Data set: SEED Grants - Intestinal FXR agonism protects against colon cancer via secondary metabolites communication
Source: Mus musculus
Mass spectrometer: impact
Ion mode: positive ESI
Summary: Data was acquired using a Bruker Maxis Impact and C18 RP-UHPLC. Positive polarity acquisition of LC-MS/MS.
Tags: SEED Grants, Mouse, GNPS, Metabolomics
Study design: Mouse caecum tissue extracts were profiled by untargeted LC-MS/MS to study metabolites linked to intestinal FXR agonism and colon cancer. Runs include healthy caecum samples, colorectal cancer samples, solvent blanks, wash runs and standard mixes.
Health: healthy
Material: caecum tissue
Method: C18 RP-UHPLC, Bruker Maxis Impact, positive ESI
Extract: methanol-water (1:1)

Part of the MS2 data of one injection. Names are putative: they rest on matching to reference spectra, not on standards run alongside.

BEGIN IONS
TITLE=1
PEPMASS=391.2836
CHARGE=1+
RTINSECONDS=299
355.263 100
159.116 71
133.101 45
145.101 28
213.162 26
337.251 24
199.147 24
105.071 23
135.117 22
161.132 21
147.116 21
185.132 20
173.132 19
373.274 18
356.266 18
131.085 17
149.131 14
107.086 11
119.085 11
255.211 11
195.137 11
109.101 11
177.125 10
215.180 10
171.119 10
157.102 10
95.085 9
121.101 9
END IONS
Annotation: The ion is C24H39O4+. Class: Steroids and steroid derivatives.
Fragment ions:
  373.274: C24H37O3+
  355.263: C24H35O2+
  337.251: C24H33O+
  255.211: C19H27+
  215.180: C16H23+
  213.162: C16H21+
  199.147: C15H19+
  185.132: C14H17+
  173.132: C13H17+
  161.132: C12H17+
  159.116: C12H15+
  157.102: C12H13+
  147.116: C11H15+
  145.101: C11H13+
  135.117: C10H15+
  133.101: C10H13+
  131.085: C10H11+
  121.101: C9H13+
  119.085: C9H11+
  109.101: C8H13+
  107.086: C8H11+
  105.071: C8H9+
  95.085: C7H11+

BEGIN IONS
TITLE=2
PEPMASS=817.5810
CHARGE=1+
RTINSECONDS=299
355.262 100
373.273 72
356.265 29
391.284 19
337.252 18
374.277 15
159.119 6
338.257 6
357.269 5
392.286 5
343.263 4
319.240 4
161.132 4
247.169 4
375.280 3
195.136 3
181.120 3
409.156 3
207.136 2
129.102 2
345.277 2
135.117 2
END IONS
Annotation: The ion is C48H81O10+. Class: Steroids and steroid derivatives.
Fragment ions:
  391.284: C24H39O4+
  373.273: C24H37O3+
  355.262: C24H35O2+
  343.263: C23H35O2+
  337.252: C24H33O+
  319.240: C24H31+
  161.132: C12H17+
Ranked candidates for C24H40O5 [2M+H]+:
  cholic acid, CC(CCC(=O)O)C1CCC2C3C(O)CC4CC(O)CCC4(C)C3CC(O)C12C, p=0.30
  something else, p=0.70

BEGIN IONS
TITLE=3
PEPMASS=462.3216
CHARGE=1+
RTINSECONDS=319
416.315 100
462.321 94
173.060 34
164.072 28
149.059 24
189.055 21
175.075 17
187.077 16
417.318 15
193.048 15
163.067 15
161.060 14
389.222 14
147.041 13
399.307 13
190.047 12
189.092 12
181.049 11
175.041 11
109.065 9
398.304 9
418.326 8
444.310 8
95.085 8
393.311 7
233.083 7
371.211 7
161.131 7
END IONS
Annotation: The ion is C27H44NO5+.
Fragment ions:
  462.321: precursor
  444.310: C27H42NO4+
  416.315: C26H42NO3+
  398.304: C26H40NO2+
  189.055: C11H9O3+
  181.049: C9H9O4+
  175.075: C11H11O2+
  173.060: C11H9O2+
  161.060: C10H9O2+
  149.059: C9H9O2+
  109.065: C7H9O+
  95.085: C7H11+

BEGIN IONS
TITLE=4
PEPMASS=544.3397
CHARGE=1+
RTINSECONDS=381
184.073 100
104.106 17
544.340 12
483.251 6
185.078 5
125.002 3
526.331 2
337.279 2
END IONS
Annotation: Lipid: LPC 20:4 (C28H50NO7P, [M+H]+). The chain is known only by its carbons and double bonds.
Fragment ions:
  544.340: precursor
  184.073: C5H15NO4P+
  104.106: C5H14NO+

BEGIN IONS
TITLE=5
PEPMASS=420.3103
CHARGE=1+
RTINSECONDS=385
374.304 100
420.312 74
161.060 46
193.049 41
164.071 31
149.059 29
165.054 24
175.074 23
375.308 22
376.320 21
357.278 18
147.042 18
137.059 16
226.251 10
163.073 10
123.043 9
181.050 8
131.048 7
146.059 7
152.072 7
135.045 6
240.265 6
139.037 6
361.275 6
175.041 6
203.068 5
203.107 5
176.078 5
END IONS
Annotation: Likely formula C25H41NO4 ([M+H]+, ion C25H42NO4+).
Fragment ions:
  420.312: precursor
  376.320: C24H42NO2+
  374.304: C24H40NO2+
  357.278: C24H37O2+
  203.107: C13H15O2+
  193.049: C10H9O4+
  181.050: C9H9O4+
  175.074: C11H11O2+
  165.054: C9H9O3+
  164.071: C9H10NO2+
  161.060: C10H9O2+
  149.059: C9H9O2+
  137.059: C8H9O2+
  131.048: C9H7O+
Ranked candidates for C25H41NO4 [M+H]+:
  CCCCCCCCCCCCCCCC1NC(C(=O)O)Cc2cc(O)c(O)cc21 (in silico), p=0.16
  something else, p=0.84

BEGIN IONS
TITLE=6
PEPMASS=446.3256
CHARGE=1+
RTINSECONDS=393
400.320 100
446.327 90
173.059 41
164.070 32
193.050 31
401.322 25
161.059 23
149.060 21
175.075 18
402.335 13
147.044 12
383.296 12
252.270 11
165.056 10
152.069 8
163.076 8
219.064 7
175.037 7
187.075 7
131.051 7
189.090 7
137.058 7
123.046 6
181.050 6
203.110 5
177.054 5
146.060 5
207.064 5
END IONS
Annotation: The ion is C27H44NO4+.
Fragment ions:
  446.327: precursor
  402.335: C26H44NO2+
  400.320: C26H42NO2+
  219.064: C12H11O4+
  207.064: C11H11O4+
  193.050: C10H9O4+
  189.090: C12H13O2+
  187.075: C12H11O2+
  181.050: C9H9O4+
  177.054: C10H9O3+
  175.075: C11H11O2+
  173.059: C11H9O2+
  164.070: C9H10NO2+
  163.076: C10H11O2+
  161.059: C10H9O2+
  152.069: C8H10NO2+
  149.060: C9H9O2+
  147.044: C9H7O2+
  146.060: C9H8NO+

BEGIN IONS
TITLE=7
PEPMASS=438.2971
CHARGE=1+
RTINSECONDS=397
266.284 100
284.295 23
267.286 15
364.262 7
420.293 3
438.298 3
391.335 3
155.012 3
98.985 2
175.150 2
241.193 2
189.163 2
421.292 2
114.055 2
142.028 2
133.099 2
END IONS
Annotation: Likely formula C21H44NO6P ([M+H]+, ion C21H45NO6P+). Class: Glycerophospholipids.
Fragment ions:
  438.298: precursor
  284.295: C18H38NO+
  266.284: C18H36N+

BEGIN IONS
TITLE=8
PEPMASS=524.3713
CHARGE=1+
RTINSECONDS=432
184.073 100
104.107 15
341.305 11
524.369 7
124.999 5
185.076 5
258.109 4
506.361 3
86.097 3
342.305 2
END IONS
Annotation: lysophosphatidylcholine; LPC 18:0; C26H54NO7P; [M+H]+. Branching and the place of the chain on the backbone are not determined.
Fragment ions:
  524.369: precursor
  341.305: C21H41O3+
  184.073: C5H15NO4P+
  124.999: C2H6O4P+
  104.107: C5H14NO+

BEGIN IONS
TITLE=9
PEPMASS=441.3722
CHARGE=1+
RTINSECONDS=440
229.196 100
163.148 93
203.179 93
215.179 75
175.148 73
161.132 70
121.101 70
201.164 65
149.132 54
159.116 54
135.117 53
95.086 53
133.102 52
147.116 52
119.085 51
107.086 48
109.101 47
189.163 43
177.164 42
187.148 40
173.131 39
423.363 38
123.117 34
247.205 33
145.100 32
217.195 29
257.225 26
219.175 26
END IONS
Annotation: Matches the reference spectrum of Soyaspongenol C. Formula C30H48O2, ion [M+H]+, structure CC1(C)C=CC2(C)CCC3(C)C(=CCC4C5(C)CCC(O)C(C)(CO)C5CCC43C)C2C1. No standard was run, so an isomer is possible. Compound class: Lipids and lipid-like molecules > Prenol lipids.
Fragment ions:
  423.363: C30H47O+
  257.225: C19H29+
  247.205: C17H27O+
  229.196: C17H25+
  219.175: C15H23O+
  217.195: C16H25+
  215.179: C16H23+
  203.179: C15H23+
  201.164: C15H21+
  189.163: C14H21+
  187.148: C14H19+
  177.164: C13H21+
  175.148: C13H19+
  163.148: C12H19+
  161.132: C12H17+
  159.116: C12H15+
  149.132: C11H17+
  147.116: C11H15+
  145.100: C11H13+
  135.117: C10H15+
  133.102: C10H13+
  123.117: C9H15+
  121.101: C9H13+
  119.085: C9H11+
  109.101: C8H13+
  107.086: C8H11+
  95.086: C7H11+

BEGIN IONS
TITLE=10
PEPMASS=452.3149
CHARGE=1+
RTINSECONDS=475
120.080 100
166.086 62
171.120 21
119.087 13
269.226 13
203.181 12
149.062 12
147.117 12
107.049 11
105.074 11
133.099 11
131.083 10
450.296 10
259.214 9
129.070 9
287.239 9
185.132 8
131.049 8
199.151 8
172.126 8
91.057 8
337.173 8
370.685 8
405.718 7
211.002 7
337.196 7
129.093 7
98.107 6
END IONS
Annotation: Likely formula C29H41NO3 ([M+H]+, ion C29H42NO3+). Class: Carboxylic acids and derivatives.
Fragment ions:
  269.226: C20H29+
  185.132: C14H17+
  166.086: C9H12NO2+
  147.117: C11H15+
  131.049: C9H7O+
  129.070: C10H9+
  120.080: C8H10N+
  107.049: C7H7O+

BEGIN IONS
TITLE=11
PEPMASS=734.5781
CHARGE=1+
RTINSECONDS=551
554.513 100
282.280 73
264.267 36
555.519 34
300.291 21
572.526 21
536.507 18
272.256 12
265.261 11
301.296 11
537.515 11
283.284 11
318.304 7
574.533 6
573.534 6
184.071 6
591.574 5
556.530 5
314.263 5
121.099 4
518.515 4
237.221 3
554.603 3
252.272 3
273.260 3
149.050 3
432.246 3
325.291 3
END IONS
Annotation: Likely formula C40H79NO10 ([M+H]+, ion C40H80NO10+). Class: Sphingolipids.
Fragment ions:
  572.526: C34H70NO5+
  556.530: C34H70NO4+
  554.513: C34H68NO4+
  282.280: C18H36NO+

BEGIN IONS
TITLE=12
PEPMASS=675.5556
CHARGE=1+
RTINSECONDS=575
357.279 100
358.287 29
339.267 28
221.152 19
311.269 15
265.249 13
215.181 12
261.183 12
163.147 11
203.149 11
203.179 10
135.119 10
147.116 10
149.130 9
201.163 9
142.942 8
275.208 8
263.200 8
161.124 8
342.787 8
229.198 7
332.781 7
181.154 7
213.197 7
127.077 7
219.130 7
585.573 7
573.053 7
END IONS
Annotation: The ion is C42H75O6+.
Fragment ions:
  358.287: C24H38O2+•
  357.279: C24H37O2+
  339.267: C24H35O+
  263.200: C17H27O2+
  203.179: C15H23+
  201.163: C15H21+
  163.147: C12H19+
  147.116: C11H15+

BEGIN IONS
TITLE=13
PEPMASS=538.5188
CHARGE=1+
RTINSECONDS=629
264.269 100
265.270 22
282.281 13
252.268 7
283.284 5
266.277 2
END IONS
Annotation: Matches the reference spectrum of Cer 18:1;O2/16:0: C34H67NO3, ion [M+H]+. Double-bond positions are not determined. Class: ceramide.
Fragment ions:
  264.269: C18H34N+
  252.268: C17H34N+
